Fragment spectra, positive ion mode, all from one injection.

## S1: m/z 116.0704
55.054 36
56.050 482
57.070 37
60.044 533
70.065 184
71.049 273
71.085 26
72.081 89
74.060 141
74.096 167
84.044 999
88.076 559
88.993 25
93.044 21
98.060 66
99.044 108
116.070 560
Composition C5H10NO2+; not identified further. (p = 1.00). Observed at 12.9 min.
Peaks: m/z 116.070 C5H10NO2+ precursor | m/z 99.044 C5H7O2+ loss of NH3 | m/z 98.060 C5H8NO+ loss of H2O | m/z 88.076 C4H10NO+ loss of CO | m/z 84.044 C4H6NO+ loss of CH4O | m/z 74.060 C3H8NO+ loss of C2H2O | m/z 72.081 C4H10N+ loss of CO2 | m/z 71.049 C4H7O+ loss of CH3NO | m/z 70.065 C4H8N+ loss of CH2O2 | m/z 60.044 C2H6NO+ loss of C3H4O | m/z 56.050 C3H6N+ loss of C2H4O2

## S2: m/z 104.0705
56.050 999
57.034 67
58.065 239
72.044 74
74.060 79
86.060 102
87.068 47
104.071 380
Composition C4H10NO2+; not identified further. May be an in-source fragment. (p = 1.00). Observed at 13.0 min.
Peaks: m/z 104.071 C4H10NO2+ precursor | m/z 86.060 C4H8NO+ loss of H2O | m/z 74.060 C3H8NO+ loss of CH2O | m/z 72.044 C3H6NO+ loss of CH4O | m/z 58.065 C3H8N+ loss of CH2O2 | m/z 57.034 C3H5O+ loss of CH5NO | m/z 56.050 C3H6N+ loss of CH4O2

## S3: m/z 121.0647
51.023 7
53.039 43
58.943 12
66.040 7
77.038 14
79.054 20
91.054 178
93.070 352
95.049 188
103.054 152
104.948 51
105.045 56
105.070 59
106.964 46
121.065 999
Composition C8H9O+; not identified further. (p = 1.00). Observed at 13.0 min.
Peaks: m/z 121.065 C8H9O+ precursor | m/z 103.054 C8H7+ loss of H2O | m/z 95.049 C6H7O+ loss of C2H2 | m/z 93.070 C7H9+ loss of CO | m/z 91.054 C7H7+ loss of CH2O | m/z 79.054 C6H7+ loss of C2H2O | m/z 77.038 C6H5+ loss of C2H4O | m/z 53.039 C4H5+ loss of C4H4O

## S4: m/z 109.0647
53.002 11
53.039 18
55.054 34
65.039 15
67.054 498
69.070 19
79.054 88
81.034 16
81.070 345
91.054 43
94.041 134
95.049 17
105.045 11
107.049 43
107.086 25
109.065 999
Composition C7H9O+; not identified further. (p = 1.00). Observed at 13.0 min.
Peaks: m/z 109.065 C7H9O+ precursor | m/z 94.041 C6H6O+• | m/z 91.054 C7H7+ loss of H2O | m/z 81.070 C6H9+ loss of CO | m/z 79.054 C6H7+ loss of CH2O | m/z 67.054 C5H7+ loss of C2H2O | m/z 55.054 C4H7+ loss of C3H2O

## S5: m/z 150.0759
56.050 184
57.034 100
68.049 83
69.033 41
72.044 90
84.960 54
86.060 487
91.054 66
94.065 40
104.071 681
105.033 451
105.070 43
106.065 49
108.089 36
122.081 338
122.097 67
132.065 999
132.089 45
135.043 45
C5H12NO4+; most likely C5H11NO4 as [M+H]+. No structure assigned. Likely class: Carboxylic acids and derivatives. (p = 0.97). Observed at 13.0 min.
Candidates for C5H11NO4 [M+H]+, with the chance of each: N-[1,3-dihydroxy-2-(hydroxymethyl)propan-2-yl]formamide, O=CNC(CO)(CO)CO, p=48% | N-(2,3,4-trihydroxybutyl)formamide, O=CNCC(O)C(O)CO, p=10% | none of these, p=42%
Peaks: m/z 132.065 C5H10NO3+ loss of H2O | m/z 122.081 C4H12NO3+ loss of CO | m/z 104.071 C4H10NO2+ loss of CH2O2 | m/z 86.060 C4H8NO+ loss of CH2O2 + H2O | m/z 72.044 C3H6NO+ loss of C2H6O3 | m/z 69.033 C4H5O+ loss of CH7NO3 | m/z 68.049 C4H6N+ loss of CH6O4 | m/z 57.034 C3H5O+ loss of C2H7NO3 | m/z 56.050 C3H6N+ loss of C2H6O4

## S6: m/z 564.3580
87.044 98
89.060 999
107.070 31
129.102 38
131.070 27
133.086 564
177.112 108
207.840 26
Formula C24H50O13, ion [M+NH4]+. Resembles dodecaethylene glycol (C(COCCOCCOCCO)OCCOCCOCCOCCOCCOCCOCCOCCO) but not peak for peak; possibly an isomer. Observed at 13.0 min.
Peaks: m/z 177.112 C8H17O4+ | m/z 133.086 C6H13O3+ | m/z 131.070 C6H11O3+ | m/z 89.060 C4H9O2+ | m/z 87.044 C4H7O2+

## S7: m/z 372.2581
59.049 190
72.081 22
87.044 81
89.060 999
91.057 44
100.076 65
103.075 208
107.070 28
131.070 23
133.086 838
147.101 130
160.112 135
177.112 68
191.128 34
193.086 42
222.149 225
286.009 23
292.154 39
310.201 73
C16H38NO8+; most likely C16H34O8 as [M+NH4]+. No structure assigned. (p = 0.96). Observed at 13.0 min.
Candidates for C16H34O8 [M+NH4]+, with the chance of each: COCCOCCOCCOCCOCCOCCOCCOC, p=8% | CC(O)COC(C)COCCOCCOCCOCCOCCO (in silico), p=6% | OCCCOCCOCCOCCOCCOCCOCCCO, p=4% | none of these, p=82%
Peaks: m/z 193.086 C11H13O3+ | m/z 177.112 C8H17O4+ | m/z 160.112 C11H14N+ | m/z 147.101 C7H15O3+ | m/z 133.086 C6H13O3+ | m/z 103.075 C5H11O2+ | m/z 89.060 C4H9O2+ | m/z 87.044 C4H7O2+ | m/z 59.049 C3H7O+

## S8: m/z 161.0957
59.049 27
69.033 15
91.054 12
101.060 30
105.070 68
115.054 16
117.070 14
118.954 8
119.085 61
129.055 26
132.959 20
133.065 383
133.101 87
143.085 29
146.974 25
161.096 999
Composition C11H13O+; not identified further. (p = 1.00). Observed at 13.0 min.
Peaks: m/z 161.096 C11H13O+ precursor | m/z 143.085 C11H11+ loss of H2O | m/z 133.101 C10H13+ loss of CO | m/z 133.065 C9H9O+ loss of C2H4 | m/z 119.085 C9H11+ loss of C2H2O | m/z 115.054 C9H7+ loss of C2H6O | m/z 105.070 C8H9+ loss of C3H4O | m/z 59.049 C3H7O+

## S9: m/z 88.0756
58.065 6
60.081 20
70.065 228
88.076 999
C4H10NO+; most likely C4H9NO as [M+H]+. No structure assigned. (p = 0.99). Observed at 13.0 min.
Candidates for C4H9NO [M+H]+, with the chance of each: 2-(1-Aziridinyl)ethanol, OCCN1CC1, p=34% | 3-amino-2-methylprop-2-en-1-ol, CC(=CN)CO, p=10% | (1-methylaziridin-2-yl)methanol, CN1CC1CO, p=9% | none of these, p=47%
Peaks: m/z 88.076 C4H10NO+ precursor | m/z 70.065 C4H8N+ loss of H2O | m/z 60.081 C3H10N+ loss of CO

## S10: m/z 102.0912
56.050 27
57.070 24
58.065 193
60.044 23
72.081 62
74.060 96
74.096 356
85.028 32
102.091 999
Composition C5H12NO+; not identified further. (p = 1.00). Observed at 13.1 min.
Peaks: m/z 102.091 C5H12NO+ precursor | m/z 74.096 C4H12N+ loss of CO | m/z 74.060 C3H8NO+ loss of C2H4 | m/z 72.081 C4H10N+ loss of CH2O | m/z 60.044 C2H6NO+ loss of C3H6 | m/z 58.065 C3H8N+ loss of C2H4O | m/z 57.070 C4H9+ loss of CH3NO | m/z 56.050 C3H6N+ loss of C2H6O

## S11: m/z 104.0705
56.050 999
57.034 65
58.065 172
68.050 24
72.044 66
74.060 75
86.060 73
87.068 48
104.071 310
C4H10NO2+; most likely C4H9NO2 as [M+H]+. No structure assigned. (p = 0.89). Observed at 13.1 min.
Peaks: m/z 104.071 C4H10NO2+ precursor | m/z 86.060 C4H8NO+ loss of H2O | m/z 74.060 C3H8NO+ loss of CH2O | m/z 72.044 C3H6NO+ loss of CH4O | m/z 58.065 C3H8N+ loss of CH2O2 | m/z 57.034 C3H5O+ loss of CH5NO | m/z 56.050 C3H6N+ loss of CH4O2

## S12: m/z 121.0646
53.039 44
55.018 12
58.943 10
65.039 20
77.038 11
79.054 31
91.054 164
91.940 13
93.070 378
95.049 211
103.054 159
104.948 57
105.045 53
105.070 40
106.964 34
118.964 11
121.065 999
Composition C8H9O+; not identified further. (p = 1.00). Observed at 13.1 min.
Peaks: m/z 121.065 C8H9O+ precursor | m/z 103.054 C8H7+ loss of H2O | m/z 95.049 C6H7O+ loss of C2H2 | m/z 93.070 C7H9+ loss of CO | m/z 91.054 C7H7+ loss of CH2O | m/z 79.054 C6H7+ loss of C2H2O | m/z 65.039 C5H5+ loss of C3H4O | m/z 53.039 C4H5+ loss of C4H4O

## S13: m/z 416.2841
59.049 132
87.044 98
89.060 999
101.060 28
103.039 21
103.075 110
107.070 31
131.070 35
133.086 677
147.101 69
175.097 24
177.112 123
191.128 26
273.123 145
C18H42NO9+; most likely C18H38O9 as [M+NH4]+. No structure assigned. (p = 0.98). Observed at 13.2 min.
Candidates for C18H38O9 [M+NH4]+, with the chance of each: CC(O)COC(C)COCCOCCOCCOCCOCCOCCO (in silico), p=13% | COCCOCCOCCOCCOCCOCCOCCOCCCO, p=5% | COCCOCCOCCOCCOCCOCCOCCOCCOC, p=5% | CC(CO)OCC(C)OCCOCCOCCOCCOCCOCCO (in silico), p=3% | none of these, p=74%
Peaks: m/z 177.112 C8H17O4+ | m/z 147.101 C7H15O3+ | m/z 133.086 C6H13O3+ | m/z 103.075 C5H11O2+ | m/z 89.060 C4H9O2+ | m/z 87.044 C4H7O2+ | m/z 59.049 C3H7O+

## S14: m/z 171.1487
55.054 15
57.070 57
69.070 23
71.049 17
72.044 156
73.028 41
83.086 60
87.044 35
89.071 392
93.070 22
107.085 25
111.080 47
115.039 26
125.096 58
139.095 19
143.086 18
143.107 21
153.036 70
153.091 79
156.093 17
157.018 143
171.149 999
C9H19N2O+; most likely C9H18N2O as [M+H]+. No structure assigned. (p = 0.96). Observed at 13.2 min.
Candidates for C9H18N2O [M+H]+, with the chance of each: 3-Cyclohexyl-1,1-dimethylurea, CN(C)C(=O)NC1CCCCC1, p=21% | none of these, p=79%
Peaks: m/z 171.149 C9H19N2O+ precursor | m/z 125.096 C8H13O+ loss of CH6N2 | m/z 111.080 C7H11O+ loss of C2H8N2 | m/z 107.085 C8H11+ loss of CH8N2O | m/z 93.070 C7H9+ loss of C2H10N2O | m/z 89.071 C3H9N2O+ loss of C6H10 | m/z 83.086 C6H11+ loss of C3H8N2O | m/z 72.044 C3H6NO+ loss of C6H13N | m/z 71.049 C4H7O+ | m/z 69.070 C5H9+ | m/z 57.070 C4H9+

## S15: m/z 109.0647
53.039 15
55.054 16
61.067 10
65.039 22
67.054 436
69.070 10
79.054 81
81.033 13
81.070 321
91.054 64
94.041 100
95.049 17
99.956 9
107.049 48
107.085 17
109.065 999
Composition C7H9O+; not identified further. (p = 1.00). Observed at 13.2 min.
Peaks: m/z 109.065 C7H9O+ precursor | m/z 94.041 C6H6O+• | m/z 91.054 C7H7+ loss of H2O | m/z 81.070 C6H9+ loss of CO | m/z 79.054 C6H7+ loss of CH2O | m/z 67.054 C5H7+ loss of C2H2O | m/z 65.039 C5H5+ loss of C2H4O

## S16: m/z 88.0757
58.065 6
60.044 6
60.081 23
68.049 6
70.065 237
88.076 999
C4H10NO+; most likely C4H9NO as [M+H]+. No structure assigned. (p = 0.97). Observed at 13.2 min.
Candidates for C4H9NO [M+H]+, with the chance of each: Morpholine, C1COCCN1, p=22% | 2-(1-Aziridinyl)ethanol, OCCN1CC1, p=6% | none of these, p=72%
Peaks: m/z 88.076 C4H10NO+ precursor | m/z 70.065 C4H8N+ loss of H2O | m/z 60.081 C3H10N+ loss of CO

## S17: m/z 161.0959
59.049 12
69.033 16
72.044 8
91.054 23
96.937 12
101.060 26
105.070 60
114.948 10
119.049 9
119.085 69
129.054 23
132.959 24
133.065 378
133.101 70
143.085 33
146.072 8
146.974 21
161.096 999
Composition C11H13O+; not identified further. (p = 1.00). Observed at 13.2 min.
Peaks: m/z 161.096 C11H13O+ precursor | m/z 143.085 C11H11+ loss of H2O | m/z 133.101 C10H13+ loss of CO | m/z 133.065 C9H9O+ loss of C2H4 | m/z 119.085 C9H11+ loss of C2H2O | m/z 105.070 C8H9+ loss of C3H4O | m/z 91.054 C7H7+ loss of C4H6O | m/z 69.033 C4H5O+ loss of C7H8

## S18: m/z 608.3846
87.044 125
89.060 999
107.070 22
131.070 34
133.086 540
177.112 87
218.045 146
C26H54O14, [M+NH4]+: HO-PEG13-OH or an isomer (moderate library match). OCCOCCOCCOCCOCCOCCOCCOCCOCCOCCOCCOCCOCCO. Observed at 13.2 min.
Peaks: m/z 177.112 C8H17O4+ | m/z 133.086 C6H13O3+ | m/z 89.060 C4H9O2+ | m/z 87.044 C4H7O2+

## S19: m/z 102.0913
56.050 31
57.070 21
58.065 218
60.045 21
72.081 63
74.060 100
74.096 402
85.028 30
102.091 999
Composition C5H12NO+; not identified further. May be an in-source fragment. (p = 1.00). Observed at 13.2 min.
Peaks: m/z 102.091 C5H12NO+ precursor | m/z 74.096 C4H12N+ loss of CO | m/z 74.060 C3H8NO+ loss of C2H4 | m/z 72.081 C4H10N+ loss of CH2O | m/z 60.045 C2H6NO+ loss of C3H6 | m/z 58.065 C3H8N+ loss of C2H4O | m/z 57.070 C4H9+ loss of CH3NO | m/z 56.050 C3H6N+ loss of C2H6O

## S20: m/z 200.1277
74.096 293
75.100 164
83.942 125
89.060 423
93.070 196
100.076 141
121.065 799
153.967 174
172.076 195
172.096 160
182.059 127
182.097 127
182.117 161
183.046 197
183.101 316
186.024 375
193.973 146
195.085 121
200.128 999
Composition C10H18NO3+; not identified further. (p = 0.99). Observed at 13.3 min.
Peaks: m/z 200.128 C10H18NO3+ precursor | m/z 183.101 C10H15O3+ loss of NH3 | m/z 182.117 C10H16NO2+ loss of H2O | m/z 172.096 C8H14NO3+ loss of C2H4 | m/z 121.065 C8H9O+ loss of C2H9NO2 | m/z 93.070 C7H9+ | m/z 89.060 C4H9O2+

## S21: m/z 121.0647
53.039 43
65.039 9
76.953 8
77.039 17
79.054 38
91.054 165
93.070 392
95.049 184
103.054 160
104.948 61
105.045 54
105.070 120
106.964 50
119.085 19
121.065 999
Composition C8H9O+; not identified further. May be an in-source fragment. (p = 1.00). Observed at 13.3 min.
Peaks: m/z 121.065 C8H9O+ precursor | m/z 103.054 C8H7+ loss of H2O | m/z 95.049 C6H7O+ loss of C2H2 | m/z 93.070 C7H9+ loss of CO | m/z 91.054 C7H7+ loss of CH2O | m/z 79.054 C6H7+ loss of C2H2O | m/z 77.039 C6H5+ loss of C2H4O | m/z 53.039 C4H5+ loss of C4H4O

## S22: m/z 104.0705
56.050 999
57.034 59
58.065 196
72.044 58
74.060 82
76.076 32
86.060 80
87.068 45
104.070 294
C4H10NO2+; most likely C4H9NO2 as [M+H]+. No structure assigned. (p = 0.89). Observed at 13.3 min.
Peaks: m/z 104.070 C4H10NO2+ precursor | m/z 86.060 C4H8NO+ loss of H2O | m/z 74.060 C3H8NO+ loss of CH2O | m/z 72.044 C3H6NO+ loss of CH4O | m/z 58.065 C3H8N+ loss of CH2O2 | m/z 57.034 C3H5O+ loss of CH5NO | m/z 56.050 C3H6N+ loss of CH4O2

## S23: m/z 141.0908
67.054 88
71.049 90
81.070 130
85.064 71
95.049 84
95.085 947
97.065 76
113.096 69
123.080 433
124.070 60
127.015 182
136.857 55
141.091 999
Composition C8H13O2+; not identified further. (p = 1.00). Observed at 13.3 min.
Peaks: m/z 141.091 C8H13O2+ precursor | m/z 123.080 C8H11O+ loss of H2O | m/z 113.096 C7H13O+ loss of CO | m/z 97.065 C6H9O+ loss of C2H4O | m/z 95.085 C7H11+ loss of CH2O2 | m/z 95.049 C6H7O+ loss of C2H6O | m/z 85.064 C5H9O+ loss of C3H4O | m/z 81.070 C6H9+ loss of C2H4O2 | m/z 71.049 C4H7O+ loss of C4H6O | m/z 67.054 C5H7+ loss of C3H6O2

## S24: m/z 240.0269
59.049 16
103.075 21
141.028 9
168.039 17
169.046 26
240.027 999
No annotation. Observed at 13.3 min.

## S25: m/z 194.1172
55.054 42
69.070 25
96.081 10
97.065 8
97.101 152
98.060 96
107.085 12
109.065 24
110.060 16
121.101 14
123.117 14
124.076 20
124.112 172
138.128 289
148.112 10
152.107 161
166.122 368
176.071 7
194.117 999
Composition C11H16NO2+; not identified further. (p = 0.92). Observed at 13.4 min.
Peaks: m/z 194.117 C11H16NO2+ precursor | m/z 166.122 C10H16NO+ loss of CO | m/z 152.107 C9H14NO+ loss of C2H2O | m/z 138.128 C9H16N+ loss of C2O2 | m/z 124.112 C8H14N+ loss of C3H2O2 | m/z 124.076 C7H10NO+ loss of C4H6O | m/z 110.060 C6H8NO+ loss of C5H8O | m/z 109.065 C7H9O+ loss of C4H7NO | m/z 98.060 C5H8NO+ loss of C6H8O | m/z 97.101 C7H13+ loss of C4H3NO2 | m/z 69.070 C5H9+ | m/z 55.054 C4H7+

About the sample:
Mass spectrometer: Q Exactive HF
Method: LC-HRMS Q Exactive HF, positive mode
Setting: river, Luxembourg monitoring
Material: river surface water
Extract: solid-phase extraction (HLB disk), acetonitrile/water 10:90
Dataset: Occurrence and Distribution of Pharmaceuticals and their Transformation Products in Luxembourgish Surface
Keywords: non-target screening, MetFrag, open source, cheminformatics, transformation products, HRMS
